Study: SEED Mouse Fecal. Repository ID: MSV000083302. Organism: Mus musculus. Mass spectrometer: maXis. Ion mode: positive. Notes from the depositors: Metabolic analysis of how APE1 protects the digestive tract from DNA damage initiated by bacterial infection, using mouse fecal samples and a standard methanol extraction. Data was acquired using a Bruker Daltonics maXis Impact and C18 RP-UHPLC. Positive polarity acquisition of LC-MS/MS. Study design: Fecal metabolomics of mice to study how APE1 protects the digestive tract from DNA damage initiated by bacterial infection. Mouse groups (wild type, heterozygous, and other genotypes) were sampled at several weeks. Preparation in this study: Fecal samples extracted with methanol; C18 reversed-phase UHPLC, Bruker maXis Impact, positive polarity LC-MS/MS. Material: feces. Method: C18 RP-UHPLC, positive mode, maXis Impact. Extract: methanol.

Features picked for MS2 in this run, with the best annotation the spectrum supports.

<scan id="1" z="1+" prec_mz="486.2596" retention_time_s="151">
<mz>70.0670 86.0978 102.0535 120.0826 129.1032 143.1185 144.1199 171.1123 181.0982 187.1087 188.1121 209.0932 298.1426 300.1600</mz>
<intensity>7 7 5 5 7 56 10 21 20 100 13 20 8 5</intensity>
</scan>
C21H36N5O8+; most likely C21H35N5O8 as [M+H]+. No structure assigned.
Annotated peaks: 300.1600 C18H22NO3+; 209.0932 C10H13N2O3+; 187.1087 C8H15N2O3+; 181.0982 C9H13N2O2+; 171.1123 C8H15N2O2+; 143.1185 C7H15N2O+; 129.1032 C6H13N2O+; 120.0826 C8H10N+; 86.0978 C5H12N+; 70.0670 C4H8N+

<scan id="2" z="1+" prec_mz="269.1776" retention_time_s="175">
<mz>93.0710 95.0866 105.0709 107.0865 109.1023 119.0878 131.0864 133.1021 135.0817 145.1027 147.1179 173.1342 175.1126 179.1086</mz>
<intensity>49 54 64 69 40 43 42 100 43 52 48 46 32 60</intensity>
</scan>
Ion formula C15H25O4+; adduct and structure open.
Annotated peaks: 179.1086 C11H15O2+ (loss of C4H10O2); 175.1126 C12H15O+ (loss of C3H10O3); 173.1342 C13H17+ (loss of C2H8O4); 147.1179 C11H15+; 145.1027 C11H13+; 135.0817 C9H11O+; 133.1021 C10H13+; 131.0864 C10H11+; 109.1023 C8H13+; 107.0865 C8H11+; 105.0709 C8H9+; 95.0866 C7H11+; 93.0710 C7H9+
Structure candidates for C15H24O4 [M+H]+, most likely first: 0.06 Deoxydihydro-artemisinin, CC1CCC2C(C)C(O)OC3OC4(C)CCC1C32O4; 0.04 CC1CCC2C(C)COC3OC4(C)CCC1C32OO4; 0.90 something else

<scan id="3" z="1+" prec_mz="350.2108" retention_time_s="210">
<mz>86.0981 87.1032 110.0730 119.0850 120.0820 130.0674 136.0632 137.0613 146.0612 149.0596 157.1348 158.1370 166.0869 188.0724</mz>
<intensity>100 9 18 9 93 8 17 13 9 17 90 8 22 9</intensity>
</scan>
C18H28N3O4+; most likely C18H27N3O4 as [M+H]+. No structure assigned.
Annotated peaks: 188.0724 C11H10NO2+; 166.0869 C9H12NO2+; 157.1348 C8H17N2O+; 149.0596 C9H9O2+; 146.0612 C9H8NO+; 137.0613 C8H9O2+; 120.0820 C8H10N+; 119.0850 C9H11+; 86.0981 C5H12N+

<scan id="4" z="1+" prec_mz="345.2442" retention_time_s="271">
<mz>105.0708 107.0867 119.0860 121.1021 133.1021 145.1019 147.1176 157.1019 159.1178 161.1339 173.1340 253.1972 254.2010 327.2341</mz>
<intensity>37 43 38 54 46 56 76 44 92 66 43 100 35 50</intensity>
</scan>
Ion formula C22H33O3+; adduct and structure open.
Annotated peaks: 327.2341 C22H31O2+ (loss of H2O); 253.1972 C19H25+ (loss of C3H8O3); 173.1340 C13H17+; 161.1339 C12H17+; 159.1178 C12H15+; 157.1019 C12H13+; 147.1176 C11H15+; 145.1019 C11H13+; 133.1021 C10H13+; 121.1021 C9H13+; 119.0860 C9H11+; 107.0867 C8H11+; 105.0708 C8H9+
Structure candidates, most likely first: 0.17 Dinorhyocholic acid, CC(C(=O)O)C1CCC2C3C(O)C(O)C4CC(O)CCC4(C)C3CCC12C as [M+H-2H2O]+; 0.09 CC1C(=O)OC2CC3C4CCC5CC6OC6CC5(C)C4CCC3(C)C21 as [M+H]+; 0.07 CC1C(=O)OC2CC3C4CCC5CC(O)C(O)CC5(C)C4CCC3(C)C21 as [M+H-H2O]+; 0.04 CC(C(=O)O)C1CCC2C3CC(=O)C45CC4CCC5(C)C3CCC12C as [M+H]+; 0.04 CC1C(=O)OC2CC3C4CCC5CC(=O)CCC5(C)C4CCC3(C)C21 as [M+H]+; 0.59 something else

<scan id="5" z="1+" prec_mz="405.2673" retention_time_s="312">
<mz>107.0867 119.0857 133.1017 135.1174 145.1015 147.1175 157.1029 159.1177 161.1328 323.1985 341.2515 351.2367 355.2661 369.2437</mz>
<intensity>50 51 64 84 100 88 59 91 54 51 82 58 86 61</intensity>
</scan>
Ion formula C24H37O5+; adduct and structure open. Class: Steroids and steroid derivatives.
Annotated peaks: 369.2437 C24H33O3+ (loss of 2 H2O); 341.2515 C23H33O2+ (loss of CH2O2 + H2O); 323.1985 C22H27O2+ (loss of C2H10O3); 161.1328 C12H17+; 159.1177 C12H15+; 157.1029 C12H13+; 147.1175 C11H15+; 145.1015 C11H13+; 135.1174 C10H15+; 133.1017 C10H13+; 119.0857 C9H11+; 107.0867 C8H11+

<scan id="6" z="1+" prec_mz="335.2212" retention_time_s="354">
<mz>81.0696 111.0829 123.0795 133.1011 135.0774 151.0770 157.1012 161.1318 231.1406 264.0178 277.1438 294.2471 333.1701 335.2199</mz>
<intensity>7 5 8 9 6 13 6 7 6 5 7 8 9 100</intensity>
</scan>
Ion formula C20H31O4+; adduct and structure open.
Annotated peaks: 335.2199 C20H31O4+ precursor; 277.1438 C16H21O4+ (loss of C4H10); 231.1406 C15H19O2+; 161.1318 C12H17+; 157.1012 C12H13+; 151.0770 C9H11O2+; 133.1011 C10H13+; 123.0795 C8H11O+; 81.0696 C6H9+

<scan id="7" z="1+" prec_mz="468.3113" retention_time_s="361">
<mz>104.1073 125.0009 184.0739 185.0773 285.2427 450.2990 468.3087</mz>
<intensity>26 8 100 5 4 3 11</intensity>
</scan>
Ion formula C22H47NO7P+; adduct and structure open. Class: Glycerophospholipids.
Annotated peaks: 468.3087 C22H47NO7P+ precursor; 125.0009 C2H6O4P+; 104.1073 C5H14NO+

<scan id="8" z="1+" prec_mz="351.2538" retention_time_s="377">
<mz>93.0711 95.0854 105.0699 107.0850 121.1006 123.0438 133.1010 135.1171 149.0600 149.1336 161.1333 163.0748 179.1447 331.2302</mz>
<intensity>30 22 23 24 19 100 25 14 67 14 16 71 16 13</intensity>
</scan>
Ion formula C21H35O4+; adduct and structure open.
Annotated peaks: 179.1447 C12H19O+; 163.0748 C10H11O2+; 161.1333 C12H17+; 149.1336 C11H17+; 149.0600 C9H9O2+; 135.1171 C10H15+; 133.1010 C10H13+; 123.0438 C7H7O2+; 121.1006 C9H13+; 107.0850 C8H11+; 105.0699 C8H9+; 95.0854 C7H11+; 93.0711 C7H9+
